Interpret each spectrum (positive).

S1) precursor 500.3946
(81.0705 0.31) C6H9+; (83.0502 0.04); (85.1024 0.05); (93.0712 0.05); (95.0504 0.04); (95.0859 0.11) C7H11+; (99.0455 0.06); (101.0601 0.13) C5H9O2+; (107.0871 0.07); (109.1015 0.11) C8H13+; (111.0817 0.04); (119.0869 0.05); (121.0661 0.05); (121.1014 0.10); (125.0597 0.09) C7H9O2+; (129.0549 0.09) C6H9O3+; (131.0872 0.06); (135.1184 0.05); (139.0766 0.04); (145.1029 0.05); (149.0961 0.17) C10H13O+; (163.1140 0.13); (167.1066 0.32) C10H15O2+; (181.1249 0.06); (183.1033 0.03); (191.1067 0.29) C12H15O2+; (192.1123 0.04); (193.1244 0.04); (209.1170 1.00) C12H17O3+; (210.1204 0.14); (227.1282 0.11) C12H19O4+; (465.2963 0.03); (465.3571 0.67) C28H49O5+; (466.3608 0.27); (467.3728 0.06); (483.3742 0.03)
ID: Likely formula C28H50O6 ([M+NH4]+, ion C28H54NO6+). Observed at 6.0 min.

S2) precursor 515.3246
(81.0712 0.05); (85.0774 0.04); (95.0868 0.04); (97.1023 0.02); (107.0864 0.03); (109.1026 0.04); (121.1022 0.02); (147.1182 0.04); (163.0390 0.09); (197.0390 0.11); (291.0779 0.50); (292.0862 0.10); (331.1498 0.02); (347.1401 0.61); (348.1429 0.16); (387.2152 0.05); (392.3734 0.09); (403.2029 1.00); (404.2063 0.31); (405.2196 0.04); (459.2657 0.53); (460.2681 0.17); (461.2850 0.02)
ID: Unknown. Observed at 6.0 min.

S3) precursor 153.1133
(83.0610 0.07) C4H7N2+; (85.0766 0.14) C4H9N2+; (88.0048 0.03); (89.0024 0.04); (94.0655 0.03); (95.0608 0.19) C5H7N2+; (96.0812 0.03); (97.0764 0.08) C5H9N2+; (98.0078 0.03); (98.0720 0.02); (109.0764 0.11) C6H9N2+; (110.0716 0.29) C5H8N3+; (111.0446 0.02); (111.0796 0.41); (111.0921 0.43) C6H11N2+; (112.0514 0.02); (112.0873 1.00) C5H10N3+; (113.0712 0.04); (113.0898 0.05); (113.1073 0.03); (113.9639 0.05); (114.1029 0.06) C5H12N3+; (122.0715 0.02); (124.0869 0.02); (126.1027 0.03); (131.9740 0.03); (135.0802 0.02); (135.0913 0.02); (136.0869 0.28) C7H10N3+; (137.0907 0.03); (137.1070 0.05); (138.1024 0.03); (153.1133 0.60) precursor
ID: The ion is C7H13N4+. Observed at 6.0 min.

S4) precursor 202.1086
(79.0298 0.04); (81.0452 0.03); (83.0610 0.03); (93.0452 0.07) C5H5N2+; (95.0607 0.05) C5H7N2+; (97.0767 0.02); (107.0609 0.03); (108.0560 0.02); (109.0764 0.02); (110.0716 0.02); (111.9686 0.04); (119.0607 0.02); (120.0558 0.17) C6H6N3+; (121.0643 0.05); (122.0717 0.05) C6H8N3+; (124.0872 0.03); (128.1436 0.03); (134.0713 0.09) C7H8N3+; (135.0666 0.07); (136.0871 0.08) C7H10N3+; (137.0823 0.04); (146.0714 0.02); (148.0864 0.03); (149.0822 0.03); (160.0873 0.03); (161.0821 1.00) C8H9N4+; (162.0767 0.04); (162.0875 0.10); (162.1028 0.04); (163.0978 0.07) C8H11N4+; (175.0978 0.07) C9H11N4+; (179.0927 0.13); (187.0981 0.02); (202.1085 0.34) precursor
ID: The ion is C10H12N5+. Observed at 6.0 min.

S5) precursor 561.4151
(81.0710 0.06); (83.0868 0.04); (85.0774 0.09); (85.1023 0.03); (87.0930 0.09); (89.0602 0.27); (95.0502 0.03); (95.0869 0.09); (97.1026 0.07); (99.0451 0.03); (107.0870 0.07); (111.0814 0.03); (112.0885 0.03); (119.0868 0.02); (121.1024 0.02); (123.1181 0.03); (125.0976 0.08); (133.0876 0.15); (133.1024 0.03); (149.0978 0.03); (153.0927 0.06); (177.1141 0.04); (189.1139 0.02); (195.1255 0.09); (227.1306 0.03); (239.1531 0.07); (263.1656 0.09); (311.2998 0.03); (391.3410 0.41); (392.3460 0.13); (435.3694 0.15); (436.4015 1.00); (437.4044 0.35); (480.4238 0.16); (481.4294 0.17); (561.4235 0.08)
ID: No confident match or formula. Observed at 6.0 min.

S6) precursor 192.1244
(81.0452 0.06) C4H5N2+; (83.0609 0.10) C4H7N2+; (84.0570 0.05); (85.0765 0.07) C4H9N2+; (95.0618 0.09); (97.0764 0.10) C5H9N2+; (98.0717 0.07) C4H8N3+; (107.0618 0.06); (108.0560 0.07) C5H6N3+; (109.0763 0.27) C6H9N2+; (110.0716 0.56) C5H8N3+; (111.0800 0.19); (111.0932 0.17); (112.0874 0.26) C5H10N3+; (122.0716 0.12) C6H8N3+; (124.0871 0.15) C6H10N3+; (125.0837 0.06); (133.0759 0.13) C8H9N2+; (134.0730 0.15); (135.0680 0.05); (135.0934 0.05); (136.0869 0.21) C7H10N3+; (138.1041 0.07); (148.0889 0.08); (149.0820 0.27) C7H9N4+; (150.0903 0.06) C7H10N4+•; (150.1044 0.28); (151.0976 0.44) C7H11N4+; (152.1070 0.10); (152.1200 0.06); (153.1132 0.08) C7H13N4+; (165.1134 0.07) C8H13N4+; (175.0977 0.21) C9H11N4+; (176.1207 0.06); (177.1133 0.11); (192.1241 1.00) precursor
ID: The ion is C9H14N5+. Observed at 6.0 min.

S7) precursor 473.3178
(249.0672 0.26) C13H14O3P+; (250.0705 0.04); (305.1298 0.50) C17H22O3P+; (306.1332 0.11); (361.1924 1.00) C21H30O3P+; (362.1957 0.28); (363.2005 0.03); (417.2549 0.34) C25H38O3P+; (418.2585 0.13); (473.3165 0.09) precursor
ID: Likely formula C29H45O3P ([M+H]+, ion C29H46O3P+). Class: Benzene and substituted derivatives. Observed at 6.1 min.
Possible structures for C29H45O3P [M+H]+ (probability): CC(C)(C)c1ccc(OP(C)(=O)Oc2ccc(C(C)(C)C)cc2C(C)(C)C)c(C(C)(C)C)c1 (25%) | bis(2,4-ditert-butylphenyl) methyl phosphite, COP(Oc1ccc(C(C)(C)C)cc1C(C)(C)C)Oc1ccc(C(C)(C)C)cc1C(C)(C)C (14%) | Cc1cc(C(C)(C)C)c(OP(O)Oc2ccc(C(C)(C)C)cc2C(C)(C)C)c(C(C)(C)C)c1 (11%) | not listed (50%)

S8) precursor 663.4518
(83.0864 0.02); (85.0766 0.04); (85.1022 0.03); (87.0451 0.03); (89.0602 0.14); (95.0864 0.03); (97.1021 0.03); (107.0866 0.03); (109.1019 0.02); (117.0918 0.02); (133.0859 0.09); (147.1174 0.02); (177.1128 0.03); (227.1280 0.02); (327.0774 0.20) C18H16O4P+; (328.0812 0.04); (383.1406 0.39) C22H24O4P+; (384.1436 0.10); (439.2027 0.59) C26H32O4P+; (440.2057 0.20); (457.3494 0.08); (495.2654 1.00) C30H40O4P+; (496.2686 0.36); (497.2728 0.04); (501.3751 0.05); (551.3281 0.55) C34H48O4P+; (552.3321 0.26); (553.3346 0.03); (567.4469 0.06); (584.4673 0.04); (607.3910 0.40) C38H56O4P+; (608.3937 0.19); (609.3958 0.03); (663.4514 0.32) precursor
ID: [M+H]+ of Tris(2,4-di-tert-butylphenyl)phosphate (C42H63O4P); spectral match. CC(C)(C)c1ccc(OP(=O)(Oc2ccc(C(C)(C)C)cc2C(C)(C)C)Oc2ccc(C(C)(C)C)cc2C(C)(C)C)c(C(C)(C)C)c1 Regioisomers cannot be ruled out by MS2. Class: Organic phosphoric acids and derivatives. Observed at 6.1 min.

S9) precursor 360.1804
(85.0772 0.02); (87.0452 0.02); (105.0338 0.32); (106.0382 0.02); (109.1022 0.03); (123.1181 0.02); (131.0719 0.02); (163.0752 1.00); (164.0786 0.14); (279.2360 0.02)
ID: Unknown. Observed at 6.1 min.

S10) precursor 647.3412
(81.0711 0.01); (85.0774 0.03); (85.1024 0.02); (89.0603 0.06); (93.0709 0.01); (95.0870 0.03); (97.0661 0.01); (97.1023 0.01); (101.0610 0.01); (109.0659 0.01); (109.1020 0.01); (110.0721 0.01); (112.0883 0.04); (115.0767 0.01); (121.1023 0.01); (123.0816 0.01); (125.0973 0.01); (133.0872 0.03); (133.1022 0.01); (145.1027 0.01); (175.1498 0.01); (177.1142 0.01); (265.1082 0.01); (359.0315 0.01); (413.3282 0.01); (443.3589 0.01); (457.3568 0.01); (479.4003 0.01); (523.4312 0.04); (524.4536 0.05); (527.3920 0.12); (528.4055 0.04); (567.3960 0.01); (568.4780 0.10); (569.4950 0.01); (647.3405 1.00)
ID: No confident match or formula. Observed at 6.1 min.

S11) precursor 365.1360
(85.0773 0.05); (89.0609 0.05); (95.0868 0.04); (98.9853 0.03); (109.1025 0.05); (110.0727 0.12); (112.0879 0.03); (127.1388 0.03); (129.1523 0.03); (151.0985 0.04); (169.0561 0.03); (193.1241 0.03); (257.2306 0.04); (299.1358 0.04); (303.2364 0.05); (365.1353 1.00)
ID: Not annotated. Observed at 6.3 min.

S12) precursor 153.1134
(83.0610 0.06) C4H7N2+; (85.0766 0.12) C4H9N2+; (88.0048 0.02); (89.0025 0.05); (94.0657 0.03); (95.0608 0.19) C5H7N2+; (96.0813 0.03); (97.0764 0.09) C5H9N2+; (98.0076 0.03); (98.0719 0.02); (109.0764 0.11) C6H9N2+; (110.0716 0.27) C5H8N3+; (111.0447 0.02); (111.0562 0.02); (111.0796 0.40); (111.0921 0.40) C6H11N2+; (112.0361 0.03); (112.0515 0.02); (112.0873 1.00) C5H10N3+; (113.0713 0.03); (113.0830 0.02); (113.0895 0.05); (113.1076 0.03); (113.9640 0.04); (114.1029 0.06) C5H12N3+; (124.0870 0.03); (126.1024 0.03); (135.0918 0.03); (136.0869 0.31) C7H10N3+; (137.0904 0.03); (137.1070 0.05); (138.1027 0.04); (153.1133 0.54) precursor
ID: The ion is C7H13N4+. Observed at 6.3 min.

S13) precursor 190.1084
(80.0500 0.12) C5H6N+; (81.0453 0.06) C4H5N2+; (83.0610 0.05) C4H7N2+; (85.0402 0.03); (95.0607 0.05) C5H7N2+; (97.0765 0.04); (98.0717 0.02); (107.0607 0.15) C6H7N2+; (108.0561 0.14) C5H6N3+; (109.0764 0.10) C6H9N2+; (110.0716 0.17) C5H8N3+; (111.0795 0.10); (112.0873 0.04) C5H10N3+; (121.0765 0.02); (122.0714 0.12) C6H8N3+; (123.0667 0.03); (123.0918 0.02); (124.0871 0.14) C6H10N3+; (132.0555 0.04); (133.0760 0.04); (134.0712 0.05) C7H8N3+; (136.0868 0.06) C7H10N3+; (147.0663 0.04); (148.0867 0.26) C8H10N3+; (149.0232 0.05); (149.0821 1.00) C7H9N4+; (150.0887 0.12); (150.1025 0.10) C8H12N3+; (151.0982 0.11) C7H11N4+; (152.1056 0.03); (163.0976 0.09) C8H11N4+; (165.1131 0.02); (173.0821 0.10) C9H9N4+; (174.1015 0.03); (175.0976 0.08); (190.1085 0.34) precursor
ID: The ion is C9H12N5+. Observed at 6.4 min.

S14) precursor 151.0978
(81.0453 0.03); (82.0657 0.05) C5H8N+; (83.0609 0.11) C4H7N2+; (84.0562 0.05) C3H6N3+; (85.0766 0.05) C4H9N2+; (87.0046 0.04); (88.0048 0.08); (93.0453 0.04) C5H5N2+; (94.0657 0.04); (95.0608 0.09) C5H7N2+; (96.0561 0.03); (97.0099 0.05); (97.0765 0.08) C5H9N2+; (107.0607 0.04); (108.0564 0.02); (109.0653 0.03); (109.0764 0.19) C6H9N2+; (110.0480 0.02); (110.0716 0.66) C5H8N3+; (111.0559 0.04); (111.0795 1.00); (111.0912 0.19) C6H11N2+; (112.0875 0.33) C5H10N3+; (113.9639 0.02); (122.0714 0.07) C6H8N3+; (123.0920 0.02); (124.0870 0.18) C6H10N3+; (134.0713 0.12) C7H8N3+; (135.0918 0.06); (136.0869 0.12); (151.0977 0.84) precursor
ID: The ion is C7H11N4+. Observed at 6.4 min.

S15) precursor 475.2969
(251.0465 0.80) C12H12O4P+; (252.0497 0.11); (307.1090 0.70) C16H20O4P+; (308.1123 0.14); (363.1716 1.00) C20H28O4P+; (364.1749 0.26); (365.1770 0.02); (419.2340 0.19) C24H36O4P+; (420.2374 0.06)
ID: Likely formula C28H43O4P ([M+H]+, ion C28H44O4P+). Class: Organic phosphoric acids and derivatives. Observed at 6.5 min.
Possible structures for C28H43O4P [M+H]+ (probability): bis(2,4-ditert-butylphenyl) hydrogen phosphate, CC(C)(C)c1ccc(OP(=O)(O)Oc2ccc(C(C)(C)C)cc2C(C)(C)C)c(C(C)(C)C)c1 (30%) | bis(2,6-ditert-butylphenyl) hydrogen phosphate, CC(C)(C)c1cccc(C(C)(C)C)c1OP(=O)(O)Oc1c(C(C)(C)C)cccc1C(C)(C)C (7%) | CC(C)(C)CC(C)(C)c1ccc(OP(=O)(O)Oc2ccc(C(C)(C)CC(C)(C)C)cc2)cc1 (4%) | bis(3,5-ditert-butylphenyl) hydrogen phosphate, CC(C)(C)c1cc(OP(=O)(O)Oc2cc(C(C)(C)C)cc(C(C)(C)C)c2)cc(C(C)(C)C)c1 (3%) | not listed (56%)

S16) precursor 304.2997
(80.0501 0.21) C5H6N+; (81.0538 0.01); (81.0712 0.01); (91.9284 0.01); (95.0618 0.01); (95.0868 0.02); (95.1134 0.01); (98.0724 0.01); (107.0799 0.01); (109.1024 0.01); (110.0722 0.01); (112.0524 0.01); (112.0879 0.01); (113.0612 0.01); (123.0813 0.01); (123.1189 0.01); (126.0674 0.01); (135.0822 0.01); (151.0994 0.01); (166.0089 0.01); (173.1351 0.01); (201.1653 0.02); (204.1260 0.01); (227.1813 0.01); (259.1741 0.01); (259.2069 0.01); (269.2290 0.01); (287.2065 0.02); (287.2400 0.03); (304.2995 1.00) precursor
ID: The ion is C21H38N+. Class: Pyridines and derivatives. Observed at 6.5 min.

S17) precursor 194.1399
(81.0461 0.15); (83.0610 0.27) C4H7N2+; (85.0766 0.37) C4H9N2+; (89.0602 0.23); (95.0609 0.28) C5H7N2+; (97.0766 0.34) C5H9N2+; (98.0717 0.20) C4H8N3+; (108.0571 0.16); (109.0764 0.31) C6H9N2+; (110.0716 0.69) C5H8N3+; (111.0802 0.20); (111.0918 0.68) C6H11N2+; (112.0874 1.00) C5H10N3+; (114.1032 0.18) C5H12N3+; (122.0714 0.24) C6H8N3+; (123.0681 0.17); (124.0872 0.32) C6H10N3+; (125.0836 0.15); (135.0681 0.23); (135.0933 0.15); (136.0869 0.85) C7H10N3+; (137.1088 0.16); (138.0662 0.22); (138.1025 0.30) C7H12N3+; (149.0821 0.46) C7H9N4+; (150.0663 0.25); (150.1044 0.23); (151.0996 0.39); (152.0946 0.20); (152.1180 0.27) C8H14N3+; (153.0771 0.23); (153.1133 0.62) C7H13N4+; (177.1134 0.51); (178.1367 0.16); (179.1296 0.18); (194.1400 0.72) precursor
ID: The ion is C9H16N5+. Observed at 6.5 min.

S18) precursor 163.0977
(80.0374 0.04); (80.0500 0.03); (81.0453 0.35) C4H5N2+; (82.0531 0.31); (83.0609 0.14) C4H7N2+; (95.0608 0.14) C5H7N2+; (96.0562 0.03); (97.0765 0.12) C5H9N2+; (98.0716 0.05) C4H8N3+; (105.0338 0.19); (105.0444 0.02); (107.0607 0.06) C6H7N2+; (108.0559 0.02); (109.0763 0.04) C6H9N2+; (110.0718 0.04) C5H8N3+; (111.0798 0.02); (111.0919 0.03); (113.9638 0.03); (120.0557 0.05) C6H6N3+; (121.0637 0.07); (121.0763 0.09) C7H9N2+; (122.0715 0.99) C6H8N3+; (123.0667 0.07); (123.0792 0.36); (124.0870 0.12) C6H10N3+; (125.0949 0.03); (136.0869 0.38) C7H10N3+; (137.0906 0.03); (138.1024 0.03); (140.0818 0.13); (146.0711 0.05) C8H8N3+; (148.0866 0.09); (163.0977 1.00) precursor
ID: The ion is C8H11N4+. Observed at 6.6 min.

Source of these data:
Organism: Homo sapiens
MS platform: Q Exactive
Run details: material: skin swab
Title: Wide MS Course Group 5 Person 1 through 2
